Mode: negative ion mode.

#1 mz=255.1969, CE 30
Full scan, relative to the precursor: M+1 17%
# vs (> 50 %)
59.0139 [C2H3O2-] 255.1965 [C15H27O3- precursor]
Annotation?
Composition C15H27O3-; not identified further. Observed at 805 s.
Structure candidates for C15H28O3 [M-H]-, most likely first: 21% CC1CCC(CCCC(C)(O)CC(=O)O)C1(C)C; 79% not listed

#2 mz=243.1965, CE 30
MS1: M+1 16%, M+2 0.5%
# vs (> 50 %)
59.0138 [C2H3O2-] 243.1964 [C14H27O3- precursor]
Identity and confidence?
Likely formula C14H28O3 ([M-H]-, ion C14H27O3-). Observed at 809 s.
Structure candidates for C14H28O3 [M-H]-, most likely first: 41% hydroxytetradecanoate, CCCCCCCCCCCC(O)CC(=O)O; 59% not listed

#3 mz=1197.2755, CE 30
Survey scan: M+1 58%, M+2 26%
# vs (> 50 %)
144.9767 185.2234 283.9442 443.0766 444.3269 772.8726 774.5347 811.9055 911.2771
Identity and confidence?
Not annotated. Observed at 808 s.

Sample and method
MS platform: Thermo Scientific Q Exactive Plus
